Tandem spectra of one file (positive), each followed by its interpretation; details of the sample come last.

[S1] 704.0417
    (209.1207,8%) = C9H19ClFN2+
    (226.0421,8%)
    (333.0681,10%)
    (420.9929,10%)
    (602.0241,36%) = C19H15F3NO18+
    (603.0369,11%)
    (622.0269,13%)
    (644.0128,100%) = C18H18ClF3NO19+ (CH4N2O lost)
    (645.0066,17%) = C17H17ClF3N2O19+ (C2H5NO lost)
    (685.9786,15%)
Interpretation: Level 4: C19H21ClF3N3O20 | [M+H]+. Observed at 78 s.

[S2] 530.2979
    (127.0870,20%) = C6H11N2O+
    (138.0817,3%)
    (138.1304,3%)
    (155.0815,39%) = C7H11N2O2+
    (156.0862,5%)
    (183.1493,8%) = C10H19N2O+
    (217.1376,3%)
    (229.1551,100%) = C11H21N2O3+
    (230.1602,9%)
    (284.1331,10%)
Interpretation: Ion formula C27H40N5O6+; adduct and structure open. Class: Polypeptides. Observed at 211 s.

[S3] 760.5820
    (167.0574,5%)
    (184.0727,100%) = C5H15NO4P+
    (225.0400,7%)
    (239.0940,10%) = C15H13NO2+•
    (296.9471,3%)
    (299.0621,14%)
    (300.0672,5%)
    (355.0750,4%)
    (359.0202,6%)
    (504.1029,4%)
Interpretation: PC 34:1, C42H82NO8P, [M+H]+; phosphatidylcholine by its class-specific fragments. Sum composition; the individual chains are not resolved. Observed at 360 s.

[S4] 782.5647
    (146.9825,21%) = C2H5NaO4P+
    (184.0741,100%)
    (239.2376,5%) = C16H31O+
    (265.2494,6%) = C16H34NaO+
    (577.5181,6%)
    (578.5307,6%) = C40H68NO+
    (599.4935,17%)
    (600.5089,13%)
    (723.4988,5%)
    (782.5638,5%) = C42H82NNaO8P+ precursor
Interpretation: Ion formula C42H82NNaO8P+; adduct and structure open. Class: Glycerophospholipids. Observed at 452 s.

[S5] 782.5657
    (135.0787,3%)
    (146.9833,16%) = C4H4O4P+
    (184.0738,100%)
    (227.2058,3%)
    (577.5272,6%)
    (578.5173,4%)
    (599.5018,15%)
    (600.4946,6%) = C36H67NNaO4+
    (723.4996,7%)
    (782.5632,8%) = C42H82NNaO8P+ precursor
Interpretation: Ion formula C42H82NNaO8P+; adduct and structure open. Class: Glycerophospholipids. Observed at 483 s.

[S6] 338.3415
    (95.0856,66%) = C7H11+
    (97.1019,65%) = C7H13+
    (100.0762,68%) = C5H10NO+
    (107.0857,63%) = C8H11+
    (109.1013,67%) = C8H13+
    (121.1006,79%) = C9H13+
    (135.1170,100%) = C10H15+
    (149.1321,62%) = C11H17+
    (303.3038,57%) = C22H39+ (H2O + NH3 lost)
    (338.3412,90%) = C22H44NO+ precursor
Interpretation: Lipid FA 22:1 amide (C22H43NO, [M+H]+), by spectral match. The chain is known only by its carbons and double bonds. Belongs to fatty acid amide. Observed at 505 s.

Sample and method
Mass spectrometer: maXis
Run type: blank
Method: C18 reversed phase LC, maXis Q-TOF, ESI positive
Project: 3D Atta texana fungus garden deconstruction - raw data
